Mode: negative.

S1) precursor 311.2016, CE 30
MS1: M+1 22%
149.097; 78 C10H13O- | 183.011; 3 | 311.202; 100 C21H27O2- precursor
Assignment: Ion C21H27O2-, likely [M-H]- of C21H28O2; structure open. Likely class: Benzene and substituted derivatives. Retention time: 13.8 min.
Possible structures for C21H28O2 [M-H]- (probability): 4-tert-butyl-2-[(5-tert-butyl-2-hydroxyphenyl)methyl]phenol, CC(C)(C)c1ccc(O)c(Cc2cc(C(C)(C)C)ccc2O)c1: 13% | Cc1ccc(C(C)C)c(O)c1Cc1c(C)ccc(C(C)C)c1O: 9% | 2-tert-butyl-6-[(3-tert-butyl-2-hydroxyphenyl)methyl]phenol, CC(C)(C)c1cccc(Cc2cccc(C(C)(C)C)c2O)c1O: 5% | 4-butan-2-yl-2-[(5-butan-2-yl-2-hydroxyphenyl)methyl]phenol, CCC(C)c1ccc(O)c(Cc2cc(C(C)CC)ccc2O)c1: 4% | Cc1cc(Cc2cc(C)c(C(C)C)cc2O)c(O)cc1C(C)C: 3% | not listed: 66%

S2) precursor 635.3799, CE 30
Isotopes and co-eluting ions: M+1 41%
59.014; 8 C2H3O2- | 71.014; 11 C3H3O2- | 75.009; 7 C2H3O3- | 85.029; 23 C4H5O2- | 87.009; 6 C3H3O3- | 99.008; 9 C4H3O3- | 113.024; 36 C5H5O3- | 117.020; 4 C4H5O4- | 142.145; 5 | 163.076; 29 C10H11O2- | 175.025; 14 C6H7O6- | 295.265; 5 C19H35O2- | 326.399; 4 | 459.347; 53 C29H47O4- | 584.620; 5 | 624.495; 5 | 635.379; 100 C35H55O10- precursor
Assignment: Composition C35H55O10-; not identified further. Retention time: 13.9 min.

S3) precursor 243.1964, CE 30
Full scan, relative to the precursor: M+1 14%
59.014; 100 C2H3O2- | 243.196; 52 C14H27O3- precursor
Assignment: Ion C14H27O3-, likely [M-H]- of C14H28O3; structure open. Retention time: 13.5 min.
Possible structures for C14H28O3 [M-H]- (probability): hydroxytetradecanoate, CCCCCCCCCCCC(O)CC(=O)O: 21% | not listed: 79%

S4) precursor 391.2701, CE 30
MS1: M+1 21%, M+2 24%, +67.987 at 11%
59.014; 5 C2H3O2- | 61.029; 2 C2H5O2- | 61.988; 2 | 72.993; 14 C2HO3- | 75.009; 2 C2H3O3- | 101.024; 24 C4H5O3- | 117.854; 1 | 152.995; 4 | 155.144; 6 C10H19O- | 255.208; 2 | 255.232; 24 C16H31O2- | 277.985; 1 | 309.281; 1 | 391.270; 100 C20H39O7- precursor
Assignment: Composition C20H39O7-; not identified further. Likely class: Carboxylic acids and derivatives. Retention time: 13.5 min.

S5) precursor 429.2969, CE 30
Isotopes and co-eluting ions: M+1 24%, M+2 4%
58.030; 2 C2H4NO- | 74.025; 23 C2H4NO2- | 87.056; 34 C3H7N2O- | 98.025; 7 C4H4NO2- | 99.056; 42 C4H7N2O- | 104.035; 7 C3H6NO3- | 116.035; 4 C4H6NO3- | 117.067; 11 C4H9N2O2- | 129.067; 15 C5H9N2O2- | 131.046; 6 C4H7N2O3- | 141.067; 27 C6H9N2O2- | 159.077; 6 C6H11N2O3- | 173.057; 23 C6H9N2O4- | 342.264; 3 C19H36NO4- (C3H5NO2 lost) | 381.276; 3 C21H37N2O4- (CH4O2 lost) | 399.286; 17 C21H39N2O5- (CH2O lost) | 429.297; 100 C22H41N2O6- precursor
Assignment: Composition C22H41N2O6-; not identified further. Likely class: Carboxylic acids and derivatives. Retention time: 13.4 min.

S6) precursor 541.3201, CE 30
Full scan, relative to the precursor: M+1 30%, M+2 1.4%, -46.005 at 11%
79.957; 47 | 80.965; 3 HO3S- | 163.076; 6 C10H11O2- | 243.032; 6 C10H11O5S- | 481.314; 2 | 541.320; 100 C29H49O7S- precursor
Assignment: Composition C29H49O7S-; not identified further. Likely class: Prenol lipids. Retention time: 13.5 min.

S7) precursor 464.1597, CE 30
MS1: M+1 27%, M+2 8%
84.009; 100 C3H2NO2- | 96.960; 24 HO4S- | 267.233; 8 | 361.133; 13 C16H25O7S-
Assignment: Formula only (level 4): C19H31NO10S, [M-H]-. Retention time: 13.2 min.

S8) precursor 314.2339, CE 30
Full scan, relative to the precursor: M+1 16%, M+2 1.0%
72.045; 5 C3H6NO- | 74.025; 100 C2H4NO2- | 116.035; 50 C4H6NO3- | 314.234; 43 C17H32NO4- precursor
Assignment: Ion C17H32NO4-, likely [M-H]- of C17H33NO4; structure open. Likely class: Carboxylic acids and derivatives. Retention time: 13.3 min.
Possible structures for C17H33NO4 [M-H]- (probability): CCCCCCCCCCCCC(O)CC(=O)NCC(=O)O (in silico): 8% | not listed: 92%

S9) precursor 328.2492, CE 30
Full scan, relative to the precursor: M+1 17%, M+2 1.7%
74.025; 100 C2H4NO2- | 116.035; 52 C4H6NO3- | 328.249; 67 C18H34NO4- precursor
Assignment: Composition C18H34NO4-; not identified further. Likely class: Carboxylic acids and derivatives. Retention time: 13.5 min.

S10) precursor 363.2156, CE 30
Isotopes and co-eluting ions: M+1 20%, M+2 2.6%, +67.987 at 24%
52.950; 5 | 53.980; 4 | 99.926; 8 | 171.102; 17 C9H15O3- | 195.139; 11 C12H19O2- | 250.253; 5 | 277.217; 32 C18H29O2- (CH3NaO3 lost) | 295.227; 100 C18H31O3- (CHNaO2 lost) | 296.231; 7 | 302.197; 5 | 317.210; 21 C18H30NaO3- (CH2O2 lost) | 363.215; 75 C19H32NaO5- precursor
Assignment: Composition C19H32NaO5-; not identified further. Likely class: Fatty Acyls. Another ion of the same compound would help confirm this. Retention time: 13.4 min.

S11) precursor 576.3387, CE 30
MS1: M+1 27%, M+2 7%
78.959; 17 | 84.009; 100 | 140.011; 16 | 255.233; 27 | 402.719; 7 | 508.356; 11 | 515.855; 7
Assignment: Unassigned. Retention time: 13.6 min.

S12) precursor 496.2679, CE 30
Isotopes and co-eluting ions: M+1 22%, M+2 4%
78.959; 24 O3P- | 152.996; 100 C3H6O5P- | 409.235; 25 C19H38O7P- (C3H5NO2 lost) | 496.267; 28 C22H43NO9P- precursor
Assignment: Lipid LPS 16:0 (C22H44NO9P, [M-H]-), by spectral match. (lysophosphatidylserine). Retention time: 13.4 min.

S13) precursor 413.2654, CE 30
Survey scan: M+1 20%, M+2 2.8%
61.988; 20 | 72.045; 4 C3H6NO- | 74.025; 100 C2H4NO2- | 84.009; 63 C3H2NO2- | 116.035; 46 C4H6NO3- | 328.249; 78 C18H34NO4- (C3H3NO2 lost) | 329.256; 5
Assignment: Precursor ion composition C21H37N2O6-; no structure assigned. Retention time: 13.6 min.

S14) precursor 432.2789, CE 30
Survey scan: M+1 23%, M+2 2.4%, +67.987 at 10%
89.007; 13 C3H5OS- | 107.017; 100 C3H7O2S- | 324.255; 8 C19H34NO3- | 432.278; 43 C22H42NO5S- precursor
Assignment: Ion C22H42NO5S-, likely [M-H]- of C22H43NO5S; structure open. Retention time: 13.8 min.
Possible structures for C22H43NO5S [M-H]- (probability): CCCCCCCCCCCCCCCC(=O)NC(CSCC(O)CO)C(=O)O: 49% | CCCCCCCCCCCCCCCC(=O)NC(CSC(CO)CO)C(=O)O: 6% | not listed: 45%

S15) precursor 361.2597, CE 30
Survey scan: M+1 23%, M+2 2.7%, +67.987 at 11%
57.034; 2 C3H5O- | 57.933; 1 | 59.014; 3 C2H3O2- | 61.029; 1 C2H5O2- | 72.993; 11 C2HO3- | 73.029; 1 C3H5O2- | 75.009; 2 C2H3O3- | 101.024; 21 C4H5O3- | 122.850; 1 | 136.980; 1 | 155.144; 8 C10H19O- | 176.970; 1 | 203.169; 1 | 244.885; 1 | 361.259; 100 C19H37O6- precursor
Assignment: Ion C19H37O6-, likely [M-H]- of C19H38O6; structure open. Likely class: Carboxylic acids and derivatives. Retention time: 13.9 min.
Possible structures for C19H38O6 [M-H]- (probability): 2-[2-[2-(2-undecoxyethoxy)ethoxy]ethoxy]acetic acid, CCCCCCCCCCCOCCOCCOCCOCC(=O)O: 15% | CCCCCCCCCCOCCCOCCOCCOCC(=O)O (in silico): 14% | not listed: 71%

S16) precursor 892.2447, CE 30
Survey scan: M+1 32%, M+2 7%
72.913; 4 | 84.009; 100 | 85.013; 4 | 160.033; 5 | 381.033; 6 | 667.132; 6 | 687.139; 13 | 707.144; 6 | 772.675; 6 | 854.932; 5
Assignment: No confident match or formula. Retention time: 13.5 min.

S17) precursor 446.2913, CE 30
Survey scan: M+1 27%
74.025; 87 C2H4NO2- | 135.045; 18 C8H7O2- | 446.291; 100 C26H40NO5- precursor
Assignment: Ion C26H40NO5-, likely [M-H]- of C26H41NO5; structure open. Retention time: 13.3 min.

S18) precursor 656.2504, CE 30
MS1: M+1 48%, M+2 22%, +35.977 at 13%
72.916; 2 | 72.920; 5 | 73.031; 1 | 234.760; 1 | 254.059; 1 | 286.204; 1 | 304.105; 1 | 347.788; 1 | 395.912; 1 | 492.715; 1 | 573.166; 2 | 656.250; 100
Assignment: No confident match or formula. Retention time: 13.9 min.

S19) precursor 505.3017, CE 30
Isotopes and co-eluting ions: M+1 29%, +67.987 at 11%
59.014; 4 C2H3O2- | 67.984; 5 | 67.988; 7 | 69.034; 4 C4H5O- | 71.014; 15 C3H3O2- | 75.009; 10 C2H3O3- | 85.029; 13 C4H5O2- | 95.013; 6 C5H3O2- | 99.009; 14 C4H3O3- | 113.024; 31 C5H5O3- | 131.035; 4 C5H7O4- | 249.062; 20 C9H13O8- | 255.233; 100 C16H31O2- | 256.236; 4 | 267.072; 4 C9H15O9- | 505.300; 99 C25H45O10- precursor
Assignment: Composition C25H45O10-; not identified further. Likely class: Fatty Acyls. Retention time: 13.6 min.

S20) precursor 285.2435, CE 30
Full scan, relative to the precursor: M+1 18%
127.113; 1 C8H15O- | 141.128; 1 C9H17O- | 239.238; 1 C16H31O- (CH2O2 lost) | 267.233; 2 C17H31O2- (H2O lost) | 283.228; 1 | 285.243; 100 C17H33O3- precursor
Assignment: Composition C17H33O3-; not identified further. Likely class: Fatty Acyls. Retention time: 13.6 min.

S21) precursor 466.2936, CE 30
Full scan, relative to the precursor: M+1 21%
69.025; 5 | 78.959; 9 O3P- | 96.960; 17 | 140.012; 4 C2H7NO4P- | 196.038; 11 C5H11NO5P- | 269.248; 100 C17H33O2- | 270.251; 7 | 466.294; 73 C22H45NO7P- precursor
Assignment: lysophosphatidylethanolamine; LPE 17:0; C22H46NO7P; [M-H]-. Retention time: 13.6 min.

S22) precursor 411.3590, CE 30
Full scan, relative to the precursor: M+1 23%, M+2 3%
141.067; 1 C6H9N2O2- | 145.098; 27 C6H13N2O2- | 367.369; 2 C23H47N2O- (CO2 lost) | 411.359; 100 C24H47N2O3- precursor
Assignment: Ion C24H47N2O3-, likely [M-H]- of C24H48N2O3; structure open. Likely class: Carboxylic acids and derivatives. Retention time: 13.4 min.
Possible structures for C24H48N2O3 [M-H]- (probability): 2-amino-6-(octadecanoylamino)hexanoic acid, CCCCCCCCCCCCCCCCCC(=O)NCCCCC(N)C(=O)O: 22% | Lys-C18:0, CCCCCCCCCCCCCCCCCC(=O)NC(CCCCN)C(=O)O: 19% | not listed: 59%

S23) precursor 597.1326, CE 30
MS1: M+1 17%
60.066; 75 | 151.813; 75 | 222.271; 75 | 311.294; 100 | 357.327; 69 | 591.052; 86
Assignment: No annotation. Retention time: 13.5 min.

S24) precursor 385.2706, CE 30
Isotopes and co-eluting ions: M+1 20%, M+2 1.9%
74.025; 48 C2H4NO2- | 87.056; 100 C3H7N2O- | 98.024; 6 C4H4NO2- | 112.985; 5 | 129.067; 36 C5H9N2O2- | 131.046; 13 C4H7N2O3- | 173.057; 37 C6H9N2O4- | 385.270; 100 C20H37N2O5- precursor
Assignment: Ion C20H37N2O5-, likely [M-H]- of C20H38N2O5; structure open. Likely class: Carboxylic acids and derivatives. Retention time: 13.3 min.
Possible structures for C20H38N2O5 [M-H]- (probability): CCCCCCCCCCCCCC(O)CC(=O)NCC(=O)NCC(=O)O (in silico): 23% | not listed: 77%

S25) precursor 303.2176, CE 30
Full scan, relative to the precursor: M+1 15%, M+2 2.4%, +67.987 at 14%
50.034; 1 | 59.014; 4 C2H3O2- | 72.993; 13 C2HO3- | 75.009; 3 C2H3O3- | 101.024; 27 C4H5O3- | 155.144; 6 C10H19O- | 182.833; 2 | 303.218; 100 C16H31O5- precursor
Assignment: Ion C16H31O5-, likely [M-H]- of C16H32O5; structure open. Likely class: Carboxylic acids and derivatives. Retention time: 13.5 min.
Possible structures for C16H32O5 [M-H]- (probability): 2-[2-(2-decoxyethoxy)ethoxy]acetic acid, CCCCCCCCCCOCCOCCOCC(=O)O (in silico): 19% | 2-(1-decoxy-3-methoxypropan-2-yl)oxyacetic acid, CCCCCCCCCCOCC(COC)OCC(=O)O: 3% | CCCCCC(CCC)COCCOCCOCC(=O)O (in silico): 3% | not listed: 75%

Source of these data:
MS platform: Thermo Scientific Q Exactive Plus
